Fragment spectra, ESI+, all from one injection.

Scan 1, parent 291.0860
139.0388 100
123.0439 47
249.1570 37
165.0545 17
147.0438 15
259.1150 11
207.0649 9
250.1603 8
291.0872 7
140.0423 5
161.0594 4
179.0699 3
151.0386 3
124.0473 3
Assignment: epicatechin, C15H14O6, [M+H]+, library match (level 2). SMILES Oc1cc(O)c2c(c1)OC(c1ccc(O)c(O)c1)C(O)C2 Alternative with the same formula: 3`,4,4`,5,7-Pentahydroxyflavan (Oc1cc(O)c2c(c1)OC(c1ccc(O)c(O)c1)CC2O). tR 1.0 min.
Peak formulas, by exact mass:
291.0872: precursor
207.0649: C11H11O4+
179.0699: C10H11O3+
165.0545: C9H9O3+
161.0594: C10H9O2+
151.0386: C8H7O3+
147.0438: C9H7O2+
139.0388: C7H7O3+
123.0439: C7H7O2+

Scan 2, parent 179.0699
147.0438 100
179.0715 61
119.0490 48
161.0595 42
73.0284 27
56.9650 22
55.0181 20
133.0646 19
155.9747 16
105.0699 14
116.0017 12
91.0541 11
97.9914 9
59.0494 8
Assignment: Formula C10H10O3, ion [M+H]+. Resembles Coniferyl aldehyde (COc1cc(C=CC=O)ccc1O) but not peak for peak; possibly an isomer. tR 0.9 min.
Peak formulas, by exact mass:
179.0715: precursor
161.0595: C10H9O2+
147.0438: C9H7O2+
133.0646: C9H9O+
119.0490: C8H7O+
105.0699: C8H9+
91.0541: C7H7+
55.0181: C3H3O+

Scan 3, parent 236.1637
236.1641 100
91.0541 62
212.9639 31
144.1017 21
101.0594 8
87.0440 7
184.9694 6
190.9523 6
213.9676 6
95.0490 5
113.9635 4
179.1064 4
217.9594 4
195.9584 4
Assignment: Composition C14H22NO2+; not identified further. Confidence 0.93. tR 1.2 min.
Peak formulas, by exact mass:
236.1641: precursor
179.1064: C11H15O2+
144.1017: C7H14NO2+
101.0594: C5H9O2+
95.0490: C6H7O+
91.0541: C7H7+
87.0440: C4H7O2+

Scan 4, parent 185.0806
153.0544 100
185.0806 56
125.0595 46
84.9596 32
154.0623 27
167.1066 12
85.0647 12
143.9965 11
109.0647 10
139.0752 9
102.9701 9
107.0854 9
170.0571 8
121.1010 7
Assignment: Ion C9H13O4+, likely [M+H]+ of C9H12O4; structure open. Confidence 0.90. tR 0.9 min.
Structure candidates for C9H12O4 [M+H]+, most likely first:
12% 3,4,5-Trimethoxyphenol, COc1cc(O)cc(OC)c1OC
6% 2,4,5-trimethoxyphenol, COc1cc(OC)c(OC)cc1O
4% COC(=O)C1=C(O)C(C)C=C(O)C1
4% methyl 2,5,5-trimethyl-4-oxofuran-3-carboxylate, COC(=O)C1=C(C)OC(C)(C)C1=O
74% other
Peak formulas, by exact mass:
185.0806: precursor
154.0623: C8H10O3+•
153.0544: C8H9O3+
139.0752: C8H11O2+
125.0595: C7H9O2+
109.0647: C7H9O+
107.0854: C8H11+
85.0647: C5H9O+

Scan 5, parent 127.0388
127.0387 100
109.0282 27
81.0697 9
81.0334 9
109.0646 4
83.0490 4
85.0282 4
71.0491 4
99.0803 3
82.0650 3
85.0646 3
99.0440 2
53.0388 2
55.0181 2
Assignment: Composition C6H7O3+; not identified further. Confidence 1.00. tR 0.7 min.
Peak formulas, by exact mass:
127.0387: precursor
109.0282: C6H5O2+
99.0440: C5H7O2+
85.0282: C4H5O2+
83.0490: C5H7O+
81.0334: C5H5O+
71.0491: C4H7O+
55.0181: C3H3O+
53.0388: C4H5+

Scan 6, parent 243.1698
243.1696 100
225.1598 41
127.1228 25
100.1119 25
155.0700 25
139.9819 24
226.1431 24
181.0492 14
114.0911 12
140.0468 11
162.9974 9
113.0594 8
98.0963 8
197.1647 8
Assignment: Tentative composition C12H23N2O3+. Confidence 0.81. tR 0.8 min.
Peak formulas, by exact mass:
243.1696: precursor
226.1431: C12H20NO3+
225.1598: C12H21N2O2+
197.1647: C11H21N2O+
155.0700: C8H11O3+
140.0468: C7H8O3+•
127.1228: C7H15N2+
114.0911: C6H12NO+
113.0594: C6H9O2+
100.1119: C6H14N+
98.0963: C6H12N+

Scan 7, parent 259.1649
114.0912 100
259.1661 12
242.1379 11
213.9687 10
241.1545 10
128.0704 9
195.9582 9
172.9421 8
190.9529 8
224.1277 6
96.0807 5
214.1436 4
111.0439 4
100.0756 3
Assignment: Composition C12H23N2O4+; not identified further. Confidence 0.99. tR 1.2 min.
Peak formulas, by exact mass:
259.1661: precursor
242.1379: C12H20NO4+
241.1545: C12H21N2O3+
224.1277: C12H18NO3+
214.1436: C11H20NO3+
128.0704: C6H10NO2+
114.0912: C6H12NO+
111.0439: C6H7O2+
96.0807: C6H10N+

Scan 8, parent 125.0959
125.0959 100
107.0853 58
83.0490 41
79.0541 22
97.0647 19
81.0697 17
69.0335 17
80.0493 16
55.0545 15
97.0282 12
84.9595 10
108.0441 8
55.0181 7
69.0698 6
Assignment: Composition C8H13O+; not identified further. May be an in-source fragment. Confidence 1.00. tR 0.8 min.
Peak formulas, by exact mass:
125.0959: precursor
107.0853: C8H11+
97.0647: C6H9O+
83.0490: C5H7O+
81.0697: C6H9+
79.0541: C6H7+
69.0698: C5H9+
69.0335: C4H5O+
55.0545: C4H7+
55.0181: C3H3O+

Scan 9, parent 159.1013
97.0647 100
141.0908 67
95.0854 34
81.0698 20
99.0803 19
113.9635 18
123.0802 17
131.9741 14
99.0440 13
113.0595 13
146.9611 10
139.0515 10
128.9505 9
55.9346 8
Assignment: Ion C8H15O3+, likely [M+H]+ of C8H14O3; structure open. Confidence 0.91. tR 0.9 min.
Peak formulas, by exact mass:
141.0908: C8H13O2+
123.0802: C8H11O+
113.0595: C6H9O2+
99.0803: C6H11O+
99.0440: C5H7O2+
97.0647: C6H9O+
95.0854: C7H11+
81.0698: C6H9+

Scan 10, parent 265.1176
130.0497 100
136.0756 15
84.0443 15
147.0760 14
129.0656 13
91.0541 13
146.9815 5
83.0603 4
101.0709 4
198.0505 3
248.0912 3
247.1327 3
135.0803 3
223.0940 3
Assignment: Neutral formula C13H16N2O4 ([M+H]+); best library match Phenylacetylglutamine, SMILES NC(=O)CCC(NC(=O)Cc1ccccc1)C(=O)O. Isomers are not excluded. tR 1.2 min.
Peak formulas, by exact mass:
248.0912: C13H14NO4+
147.0760: C5H11N2O3+ (piece *NC(CCC(N)=O)C(=O)O)
136.0756: C8H10NO+ (piece *NC(=O)Cc1ccccc1)
130.0497: C5H8NO3+ (piece *C(CCC(N)=O)C(=O)O)
129.0656: C5H9N2O2+
101.0709: C4H9N2O+
91.0541: C7H7+ benzyl/tropylium
84.0443: C4H6NO+
83.0603: C4H7N2+

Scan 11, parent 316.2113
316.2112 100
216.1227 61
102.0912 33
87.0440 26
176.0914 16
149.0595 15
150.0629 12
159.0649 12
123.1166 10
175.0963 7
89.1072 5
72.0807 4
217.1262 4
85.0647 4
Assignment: Ion C16H30NO5+, likely [M+H]+ of C16H29NO5; structure open. Confidence 0.98. tR 1.3 min.
Structure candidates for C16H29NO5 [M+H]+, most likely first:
49% COC(=O)CCC(=O)OCCN1C(C)(C)CC(O)CC1(C)C
6% C=C(CC(=O)OC)OOCCN1C(C)(C)CC(O)CC1(C)C
3% COC(=O)CCC(=O)OCCN1C(C)(C)CCC(O)C1(C)C
42% other
Peak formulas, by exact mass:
316.2112: precursor
216.1227: C10H18NO4+
176.0914: C7H14NO4+
175.0963: C8H15O4+
159.0649: C7H11O4+
149.0595: C9H9O2+
123.1166: C9H15+
102.0912: C5H12NO+
87.0440: C4H7O2+
85.0647: C5H9O+
72.0807: C4H10N+

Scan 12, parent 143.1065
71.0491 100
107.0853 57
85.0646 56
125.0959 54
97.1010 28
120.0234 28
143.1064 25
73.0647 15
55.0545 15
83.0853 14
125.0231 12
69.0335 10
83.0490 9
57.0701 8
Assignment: Composition C8H15O2+; not identified further. Confidence 1.00. tR 0.8 min.
Peak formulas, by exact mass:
143.1064: precursor
125.0959: C8H13O+
107.0853: C8H11+
97.1010: C7H13+
85.0646: C5H9O+
83.0853: C6H11+
83.0490: C5H7O+
73.0647: C4H9O+
71.0491: C4H7O+
69.0335: C4H5O+
57.0701: C4H9+
55.0545: C4H7+

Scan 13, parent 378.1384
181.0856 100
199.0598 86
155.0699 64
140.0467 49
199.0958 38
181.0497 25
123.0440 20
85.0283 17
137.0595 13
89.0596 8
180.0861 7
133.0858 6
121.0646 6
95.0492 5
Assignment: Glucosyringic acid, COc1cc(C(=O)O)cc(OC)c1OC1OC(CO)C(O)C(O)C1O or a close isomer (C15H20O10, [M+NH4]+). Class: Tannins. Confidence 0.93. tR 0.7 min.
Structure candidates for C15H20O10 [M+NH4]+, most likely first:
35% Glucosyringic acid, COc1cc(C(=O)O)cc(OC)c1OC1OC(CO)C(O)C(O)C1O
18% Benzoic acid + 1O, 2MeO, O-Hex, COc1cc(C(=O)OC2OC(CO)C(O)C(O)C2O)cc(OC)c1O
47% other
Peak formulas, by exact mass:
199.0958: C10H15O4+
199.0598: C9H11O5+
181.0856: C10H13O3+
181.0497: C9H9O4+
180.0861: C6H14NO5+
155.0699: C8H11O3+
140.0467: C7H8O3+•
137.0595: C8H9O2+
133.0858: C6H13O3+
123.0440: C7H7O2+
121.0646: C8H9O+
95.0492: C6H7O+
89.0596: C4H9O2+
85.0283: C4H5O2+

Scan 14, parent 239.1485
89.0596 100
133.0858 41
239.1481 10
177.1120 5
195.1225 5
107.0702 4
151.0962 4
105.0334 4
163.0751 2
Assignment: Composition C10H23O6+; not identified further. Class: Organooxygen compounds. May be an in-source fragment. Confidence 1.00. tR 1.0 min.
Peak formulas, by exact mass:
239.1481: precursor
195.1225: C8H19O5+
177.1120: C8H17O4+
133.0858: C6H13O3+
89.0596: C4H9O2+

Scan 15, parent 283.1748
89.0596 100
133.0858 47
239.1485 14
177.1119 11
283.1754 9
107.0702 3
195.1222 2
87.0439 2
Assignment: Level 2: Hexaethylene glycol | C12H26O7 | [M+H]+ | O(CCOCCO)CCOCCOCCOCCO. tR 1.0 min.
Peak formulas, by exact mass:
283.1754: precursor
239.1485: C10H23O6+
195.1222: C8H19O5+ (piece *OCCOCCOCCOCCO)
177.1119: C8H17O4+ (piece *CCOCCOCCOCCO)
133.0858: C6H13O3+ (piece *CCOCCOCCO)
89.0596: C4H9O2+ (piece *CCOCCO)
87.0439: C4H7O2+

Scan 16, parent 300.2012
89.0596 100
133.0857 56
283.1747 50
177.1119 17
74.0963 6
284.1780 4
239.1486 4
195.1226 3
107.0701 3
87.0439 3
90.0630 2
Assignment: C12H26O7, seen as [M+NH4]+; assigned to Hexaethylene glycol, OCCOCCOCCOCCOCCOCCO. Confidence 0.94. tR 0.9 min.
Structure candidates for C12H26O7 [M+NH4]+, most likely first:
94% Hexaethylene glycol, OCCOCCOCCOCCOCCOCCO
6% other
Peak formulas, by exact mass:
283.1747: C12H27O7+
133.0857: C6H13O3+ (piece *CCOCCOCCO)
89.0596: C4H9O2+ (piece *CCOCCO)

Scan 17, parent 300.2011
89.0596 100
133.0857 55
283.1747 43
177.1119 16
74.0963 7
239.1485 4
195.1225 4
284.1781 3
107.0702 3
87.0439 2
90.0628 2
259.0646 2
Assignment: C12H26O7, seen as [M+NH4]+; assigned to Hexaethylene glycol, OCCOCCOCCOCCOCCOCCO. Confidence 0.94. tR 1.3 min.
Structure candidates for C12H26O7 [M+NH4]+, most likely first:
94% Hexaethylene glycol, OCCOCCOCCOCCOCCOCCO
6% other
Peak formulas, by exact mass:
283.1747: C12H27O7+
133.0857: C6H13O3+ (piece *CCOCCOCCO)
89.0596: C4H9O2+ (piece *CCOCCO)

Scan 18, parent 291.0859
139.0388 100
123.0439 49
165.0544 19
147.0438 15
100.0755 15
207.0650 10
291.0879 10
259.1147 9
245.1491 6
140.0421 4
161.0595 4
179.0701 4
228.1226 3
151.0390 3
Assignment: C15H14O6, seen as [M+H]+. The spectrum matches epicatechin, Oc1cc(O)c2c(c1)OC(c1ccc(O)c(O)c1)C(O)C2 (MSI level 2). The isomer 3`,4,4`,5,7-Pentahydroxyflavan (Oc1cc(O)c2c(c1)OC(c1ccc(O)c(O)c1)CC2O) fits about as well. tR 0.7 min.
Peak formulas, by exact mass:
291.0879: precursor
207.0650: C11H11O4+
179.0701: C10H11O3+
165.0544: C9H9O3+
161.0595: C10H9O2+
151.0390: C8H7O3+
147.0438: C9H7O2+
139.0388: C7H7O3+
123.0439: C7H7O2+

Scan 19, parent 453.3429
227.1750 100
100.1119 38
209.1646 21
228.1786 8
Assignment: Composition C24H45N4O4+; not identified further. Confidence 0.91. tR 1.2 min.
Peak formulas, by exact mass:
227.1750: C12H23N2O2+
209.1646: C12H21N2O+
100.1119: C6H14N+

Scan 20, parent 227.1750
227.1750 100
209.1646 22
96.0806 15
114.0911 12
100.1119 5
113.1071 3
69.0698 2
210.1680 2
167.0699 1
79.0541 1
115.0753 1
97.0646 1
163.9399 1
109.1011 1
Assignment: Composition C12H23N2O2+; not identified further. Confidence 0.99. tR 0.8 min.
Peak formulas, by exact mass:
227.1750: precursor
209.1646: C12H21N2O+
115.0753: C6H11O2+
114.0911: C6H12NO+
113.1071: C6H13N2+
100.1119: C6H14N+
96.0806: C6H10N+
79.0541: C6H7+
69.0698: C5H9+

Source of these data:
Source given for the study: built environment
Mass spectrometer: Q Exactive
Sample: extract: 50% ethanol; setting: research building; surface location: elevatorFloor; material: cloth surface swab; method: C18 positive ESI Q Exactive Plus
Data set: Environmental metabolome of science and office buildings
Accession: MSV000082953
